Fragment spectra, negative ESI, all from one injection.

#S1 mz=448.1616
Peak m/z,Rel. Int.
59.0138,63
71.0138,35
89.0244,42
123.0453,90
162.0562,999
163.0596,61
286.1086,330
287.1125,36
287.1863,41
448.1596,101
C22H26NO9-; most likely C22H27NO9 as [M-H]-. No structure assigned. Likely class: Isoquinolines and derivatives. Collision energy 27.5.
Structure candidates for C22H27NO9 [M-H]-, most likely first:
  OCC1OC(Oc2cc(CC3NCCc4cc(O)c(O)cc43)ccc2O)C(O)C(O)C1O (in silico) (0.11)
  OCC1OC(Oc2ccc(CC3NCCc4cc(O)c(O)cc43)cc2O)C(O)C(O)C1O (in silico) (0.04)
  other (0.85)
Peak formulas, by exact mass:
  448.1596 = C22H26NO9- (precursor)
  286.1086 = C16H16NO4-
  162.0562 = C9H8NO2-
  123.0453 = C7H7O2-
  89.0244 = C3H5O3-
  59.0138 = C2H3O2-

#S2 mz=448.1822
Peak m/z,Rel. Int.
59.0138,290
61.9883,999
Precursor ion composition C19H30NO11-; no structure assigned. Collision energy 27.5.
Peak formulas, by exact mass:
  59.0138 = C2H3O2-

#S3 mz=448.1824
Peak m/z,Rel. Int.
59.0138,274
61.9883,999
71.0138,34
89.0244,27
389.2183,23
Formula only (level 4): ion C19H30NO11-; adduct uncertain. Collision energy 27.5.
Peak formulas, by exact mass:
  59.0138 = C2H3O2-

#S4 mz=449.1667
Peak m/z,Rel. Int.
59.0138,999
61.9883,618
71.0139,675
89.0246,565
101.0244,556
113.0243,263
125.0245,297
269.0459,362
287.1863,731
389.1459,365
The ion is C19H29O12-. Collision energy 27.5.
Peak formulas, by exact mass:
  389.1459 = C17H25O10- (loss of C2H4O2)
  287.1863 = C15H27O5-
  125.0245 = C6H5O3-
  113.0243 = C5H5O3-
  101.0244 = C4H5O3-
  89.0246 = C3H5O3-
  71.0139 = C3H3O2-
  59.0138 = C2H3O2-

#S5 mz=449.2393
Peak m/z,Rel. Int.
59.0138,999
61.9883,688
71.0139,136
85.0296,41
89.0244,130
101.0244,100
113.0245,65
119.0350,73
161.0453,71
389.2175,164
The ion is C21H37O10-. Collision energy 27.5.
Peak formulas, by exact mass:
  161.0453 = C6H9O5-
  119.0350 = C4H7O4-
  113.0245 = C5H5O3-
  101.0244 = C4H5O3-
  89.0244 = C3H5O3-
  85.0296 = C4H5O2-
  71.0139 = C3H3O2-
  59.0138 = C2H3O2-

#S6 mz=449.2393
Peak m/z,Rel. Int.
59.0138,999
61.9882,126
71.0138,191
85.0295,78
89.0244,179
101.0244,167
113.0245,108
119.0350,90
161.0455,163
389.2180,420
The ion is C21H37O10-. Collision energy 27.5.
Peak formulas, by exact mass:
  389.2180 = C19H33O8- (loss of C2H4O2)
  161.0455 = C6H9O5-
  119.0350 = C4H7O4-
  113.0245 = C5H5O3-
  101.0244 = C4H5O3-
  89.0244 = C3H5O3-
  85.0295 = C4H5O2-
  71.0138 = C3H3O2-
  59.0138 = C2H3O2-

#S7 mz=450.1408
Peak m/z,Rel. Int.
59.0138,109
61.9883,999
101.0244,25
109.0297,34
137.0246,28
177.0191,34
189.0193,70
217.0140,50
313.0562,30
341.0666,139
Unknown. Collision energy 27.5.

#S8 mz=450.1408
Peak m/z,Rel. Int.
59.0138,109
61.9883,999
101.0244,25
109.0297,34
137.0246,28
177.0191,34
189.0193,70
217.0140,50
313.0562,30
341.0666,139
Not annotated. Collision energy 27.5.

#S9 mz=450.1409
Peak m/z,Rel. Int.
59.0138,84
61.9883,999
Level 4: C21H24NO10-. Collision energy 27.5.
Peak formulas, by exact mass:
  59.0138 = C2H3O2-

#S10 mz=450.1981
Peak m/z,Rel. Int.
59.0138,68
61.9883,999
The ion is best explained as C19H32NO11-. Collision energy 27.5.
Peak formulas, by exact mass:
  59.0138 = C2H3O2-

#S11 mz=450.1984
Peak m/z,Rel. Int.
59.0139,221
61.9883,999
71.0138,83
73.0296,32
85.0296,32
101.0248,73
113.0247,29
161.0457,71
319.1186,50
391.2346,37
Level 4: C19H32NO11-. Collision energy 27.5.
Peak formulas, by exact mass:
  319.1186 = C17H19O6-
  161.0457 = C6H9O5-
  101.0248 = C4H5O3-
  71.0138 = C3H3O2-
  59.0139 = C2H3O2-

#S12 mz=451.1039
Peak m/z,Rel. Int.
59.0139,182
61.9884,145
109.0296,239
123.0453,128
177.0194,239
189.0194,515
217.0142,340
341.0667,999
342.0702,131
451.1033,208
The ion is C24H19O9-. Likely class: Flavonoids. Collision energy 27.5.
Peak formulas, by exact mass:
  451.1033 = C24H19O9- (precursor)
  341.0667 = C18H13O7-
  177.0194 = C9H5O4-
  123.0453 = C7H7O2-
  109.0296 = C6H5O2-
  59.0139 = C2H3O2-

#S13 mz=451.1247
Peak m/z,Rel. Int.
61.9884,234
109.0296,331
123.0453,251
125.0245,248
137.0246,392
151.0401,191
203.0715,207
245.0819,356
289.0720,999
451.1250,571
The ion is C21H23O11-. Likely class: Flavonoids. Collision energy 27.5.
Peak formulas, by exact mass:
  451.1250 = C21H23O11- (precursor)
  289.0720 = C15H13O6-
  245.0819 = C14H13O4-
  203.0715 = C12H11O3-
  151.0401 = C8H7O3-
  137.0246 = C7H5O3-
  125.0245 = C6H5O3-
  123.0453 = C7H7O2-
  109.0296 = C6H5O2-

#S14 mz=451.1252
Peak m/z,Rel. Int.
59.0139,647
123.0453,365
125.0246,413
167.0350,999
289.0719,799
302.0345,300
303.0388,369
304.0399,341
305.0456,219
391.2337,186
The ion is C21H23O11-. Likely class: Flavonoids. Collision energy 27.5.
Peak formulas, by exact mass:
  289.0719 = C15H13O6-
  167.0350 = C8H7O4-
  125.0246 = C6H5O3-
  123.0453 = C7H7O2-
  59.0139 = C2H3O2-

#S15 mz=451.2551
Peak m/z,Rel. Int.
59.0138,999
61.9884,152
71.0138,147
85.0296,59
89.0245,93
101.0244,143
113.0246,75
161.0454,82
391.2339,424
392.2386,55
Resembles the [M+HCOO]- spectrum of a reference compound (CC(O)CCC1C(COC2OC(CO)C(O)C(O)C2O)CC(O)CC1(C)C, m/z 437.2392); the precursor differs by +CH2. Likely C20H38O8, observed as [M+HCOO]-. Most simply one more CH2 (methylated form or homolog), position undetermined. Treat the relationship as a lead only. Collision energy 27.5.
Peak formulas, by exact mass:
  391.2339 = C19H35O8- (loss of C2H4O2)
  161.0454 = C6H9O5-
  113.0246 = C5H5O3-
  101.0244 = C4H5O3-
  89.0245 = C3H5O3-
  85.0296 = C4H5O2-
  71.0138 = C3H3O2-
  59.0138 = C2H3O2-

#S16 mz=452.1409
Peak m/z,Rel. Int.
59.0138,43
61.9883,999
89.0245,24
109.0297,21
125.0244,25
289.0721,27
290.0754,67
Not annotated. Collision energy 27.5.

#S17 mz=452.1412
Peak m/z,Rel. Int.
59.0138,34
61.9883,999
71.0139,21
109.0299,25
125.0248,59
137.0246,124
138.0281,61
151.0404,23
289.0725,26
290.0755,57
Unknown. Collision energy 27.5.

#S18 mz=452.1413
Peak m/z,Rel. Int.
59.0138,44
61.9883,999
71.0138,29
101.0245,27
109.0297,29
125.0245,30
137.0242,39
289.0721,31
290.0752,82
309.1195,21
No confident match or formula. Collision energy 27.5.

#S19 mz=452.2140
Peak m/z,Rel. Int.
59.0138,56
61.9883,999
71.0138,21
Formula only (level 4): ion C19H34NO11-; adduct uncertain. Collision energy 27.5.
Peak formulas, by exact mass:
  59.0138 = C2H3O2-

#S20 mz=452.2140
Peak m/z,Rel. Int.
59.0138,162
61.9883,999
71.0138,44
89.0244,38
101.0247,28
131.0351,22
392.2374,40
Precursor ion composition C19H34NO11-; no structure assigned. Collision energy 27.5.
Peak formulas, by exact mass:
  71.0138 = C3H3O2-
  59.0138 = C2H3O2-

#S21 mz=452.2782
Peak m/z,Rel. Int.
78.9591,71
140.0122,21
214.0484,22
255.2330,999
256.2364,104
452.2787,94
Fragments are those of a lysophosphatidylethanolamine. Mass fits LPE 16:0, C21H44NO7P, as [M-H]-. Collision energy 27.5.
Peak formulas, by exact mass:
  452.2787 = C21H43NO7P- (precursor)
  255.2330 = C16H31O2-
  78.9591 = O3P-

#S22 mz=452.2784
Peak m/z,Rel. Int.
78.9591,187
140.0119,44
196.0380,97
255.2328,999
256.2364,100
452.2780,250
Lipid: LPE 16:0 (C21H44NO7P, [M-H]-). Branching and the place of the chain on the backbone are not determined. Collision energy 27.5.
Peak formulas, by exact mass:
  452.2780 = C21H43NO7P- (precursor)
  255.2328 = C16H31O2-
  196.0380 = C5H11NO5P-
  140.0119 = C2H7NO4P-
  78.9591 = O3P-

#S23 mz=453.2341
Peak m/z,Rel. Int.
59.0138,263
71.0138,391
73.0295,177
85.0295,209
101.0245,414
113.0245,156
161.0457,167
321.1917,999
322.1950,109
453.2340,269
The ion is C20H37O11-. Likely class: Fatty Acyls. Collision energy 27.5.
Peak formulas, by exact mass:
  453.2340 = C20H37O11- (precursor)
  321.1917 = C15H29O7-
  161.0457 = C6H9O5-
  113.0245 = C5H5O3-
  101.0245 = C4H5O3-
  85.0295 = C4H5O2-
  73.0295 = C3H5O2-
  71.0138 = C3H3O2-
  59.0138 = C2H3O2-

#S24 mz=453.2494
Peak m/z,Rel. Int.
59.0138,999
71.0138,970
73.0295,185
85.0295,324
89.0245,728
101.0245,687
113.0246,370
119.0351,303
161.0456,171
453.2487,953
C24H37O8-; most likely C24H38O8 as [M-H]-. No structure assigned. Collision energy 27.5.
Structure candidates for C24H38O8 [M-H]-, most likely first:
  CC(C=CC1(O)C(C)=CC(=O)CC1(C)C)=CCCC(C)OC1OC(CO)C(O)C(O)C1O (0.22)
  other (0.78)
Peak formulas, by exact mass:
  453.2487 = C24H37O8- (precursor)
  161.0456 = C6H9O5-
  119.0351 = C4H7O4-
  113.0246 = C5H5O3-
  101.0245 = C4H5O3-
  89.0245 = C3H5O3-
  85.0295 = C4H5O2-
  73.0295 = C3H5O2-
  71.0138 = C3H3O2-
  59.0138 = C2H3O2-

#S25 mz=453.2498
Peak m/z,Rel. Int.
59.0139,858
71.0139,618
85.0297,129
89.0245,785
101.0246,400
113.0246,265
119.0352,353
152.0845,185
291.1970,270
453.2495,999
The ion is C24H37O8-. Collision energy 27.5.
Peak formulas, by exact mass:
  453.2495 = C24H37O8- (precursor)
  291.1970 = C18H27O3-
  152.0845 = C9H12O2-•
  119.0352 = C4H7O4-
  113.0246 = C5H5O3-
  101.0246 = C4H5O3-
  89.0245 = C3H5O3-
  85.0297 = C4H5O2-
  71.0139 = C3H3O2-
  59.0139 = C2H3O2-

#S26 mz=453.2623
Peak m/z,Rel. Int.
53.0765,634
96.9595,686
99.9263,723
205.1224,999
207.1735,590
Not annotated. Collision energy 27.5.

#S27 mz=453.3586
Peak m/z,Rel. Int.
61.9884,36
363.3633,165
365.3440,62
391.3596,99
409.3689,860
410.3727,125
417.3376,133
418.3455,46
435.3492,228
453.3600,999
Best ion formula, uncertain: C27H49O5-. Collision energy 27.5.
Peak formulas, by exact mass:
  453.3600 = C27H49O5- (precursor)
  435.3492 = C27H47O4- (loss of H2O)
  417.3376 = C27H45O3- (loss of 2 H2O)
  409.3689 = C26H49O3- (loss of CO2)
  391.3596 = C26H47O2- (loss of CH2O3)
  365.3440 = C24H45O2- (loss of C3H4O3)
  363.3633 = C25H47O- (loss of C2H2O4)

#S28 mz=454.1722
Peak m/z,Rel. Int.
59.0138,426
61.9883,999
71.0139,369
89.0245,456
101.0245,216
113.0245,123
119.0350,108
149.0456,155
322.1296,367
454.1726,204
The ion is C21H28NO10-. Collision energy 27.5.
Peak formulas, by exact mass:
  454.1726 = C21H28NO10- (precursor)
  322.1296 = C16H20NO6-
  149.0456 = C5H9O5-
  119.0350 = C4H7O4-
  113.0245 = C5H5O3-
  101.0245 = C4H5O3-
  89.0245 = C3H5O3-
  71.0139 = C3H3O2-
  59.0138 = C2H3O2-

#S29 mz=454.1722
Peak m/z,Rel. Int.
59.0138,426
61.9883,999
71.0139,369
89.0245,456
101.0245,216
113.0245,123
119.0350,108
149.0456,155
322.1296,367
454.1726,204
The ion is C21H28NO10-. Collision energy 27.5.
Peak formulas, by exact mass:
  454.1726 = C21H28NO10- (precursor)
  322.1296 = C16H20NO6-
  149.0456 = C5H9O5-
  119.0350 = C4H7O4-
  113.0245 = C5H5O3-
  101.0245 = C4H5O3-
  89.0245 = C3H5O3-
  71.0139 = C3H3O2-
  59.0138 = C2H3O2-

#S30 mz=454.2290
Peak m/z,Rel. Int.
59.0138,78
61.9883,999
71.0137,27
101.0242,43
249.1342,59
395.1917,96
Unknown. Collision energy 27.5.

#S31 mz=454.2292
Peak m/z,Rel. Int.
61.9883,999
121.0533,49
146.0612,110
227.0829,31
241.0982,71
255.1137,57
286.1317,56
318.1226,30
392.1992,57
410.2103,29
Unknown. Collision energy 27.5.

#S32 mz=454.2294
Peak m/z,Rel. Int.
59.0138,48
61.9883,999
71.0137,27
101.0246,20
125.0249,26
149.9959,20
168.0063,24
Formula only (level 4): ion C19H36NO11-; adduct uncertain. Collision energy 27.5.
Peak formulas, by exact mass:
  59.0138 = C2H3O2-

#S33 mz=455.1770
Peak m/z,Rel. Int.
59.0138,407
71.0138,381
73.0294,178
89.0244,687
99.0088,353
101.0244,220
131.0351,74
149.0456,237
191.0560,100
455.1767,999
C18H31O13-; most likely C18H32O13 as [M-H]-. No structure assigned. Collision energy 27.5.
Peak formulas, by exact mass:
  455.1767 = C18H31O13- (precursor)
  191.0560 = C7H11O6-
  149.0456 = C5H9O5-
  131.0351 = C5H7O4-
  101.0244 = C4H5O3-
  99.0088 = C4H3O3-
  89.0244 = C3H5O3-
  73.0294 = C3H5O2-
  71.0138 = C3H3O2-
  59.0138 = C2H3O2-

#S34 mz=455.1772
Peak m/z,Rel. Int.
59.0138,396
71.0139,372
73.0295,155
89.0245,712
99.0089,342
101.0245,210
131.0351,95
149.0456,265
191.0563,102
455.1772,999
Formula only (level 4): ion C18H31O13-; adduct uncertain. Collision energy 27.5.
Peak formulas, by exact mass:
  455.1772 = C18H31O13- (precursor)
  191.0563 = C7H11O6-
  149.0456 = C5H9O5-
  131.0351 = C5H7O4-
  101.0245 = C4H5O3-
  99.0089 = C4H3O3-
  89.0245 = C3H5O3-
  73.0295 = C3H5O2-
  71.0139 = C3H3O2-
  59.0138 = C2H3O2-

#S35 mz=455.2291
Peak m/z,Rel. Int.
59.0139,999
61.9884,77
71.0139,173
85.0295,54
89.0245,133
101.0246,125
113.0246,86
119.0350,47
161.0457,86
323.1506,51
Best ion formula, uncertain: C23H35O9-. Collision energy 27.5.
Peak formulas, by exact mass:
  323.1506 = C17H23O6-
  161.0457 = C6H9O5-
  119.0350 = C4H7O4-
  113.0246 = C5H5O3-
  101.0246 = C4H5O3-
  89.0245 = C3H5O3-
  85.0295 = C4H5O2-
  71.0139 = C3H3O2-
  59.0139 = C2H3O2-

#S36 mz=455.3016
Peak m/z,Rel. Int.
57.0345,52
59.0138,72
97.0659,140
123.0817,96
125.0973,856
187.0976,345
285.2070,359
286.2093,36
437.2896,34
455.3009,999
C25H43O7-; most likely C25H44O7 as [M-H]-. No structure assigned. Collision energy 27.5.
Peak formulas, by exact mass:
  455.3009 = C25H43O7- (precursor)
  285.2070 = C16H29O4-
  187.0976 = C9H15O4-
  125.0973 = C8H13O-
  123.0817 = C8H11O-
  97.0659 = C6H9O-
  59.0138 = C2H3O2-
  57.0345 = C3H5O-

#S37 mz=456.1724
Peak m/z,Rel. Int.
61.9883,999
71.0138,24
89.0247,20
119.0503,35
Level 4: C17H30NO13-. Collision energy 27.5.

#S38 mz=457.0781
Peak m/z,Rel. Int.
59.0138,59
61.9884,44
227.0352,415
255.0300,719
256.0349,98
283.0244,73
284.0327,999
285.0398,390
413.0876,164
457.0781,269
C22H17O11-; most likely C22H18O11 as [M-H]-. No structure assigned. Likely class: Flavonoids. Collision energy 27.5.
Peak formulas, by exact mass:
  457.0781 = C22H17O11- (precursor)
  284.0327 = C15H8O6-•
  227.0352 = C13H7O4-
  59.0138 = C2H3O2-

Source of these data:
Study organism: Laurus nobilis
Acquired on: Q Exactive
Title: Reference metabolome of Laurus nobilis, several tissues, redundant spectra removed
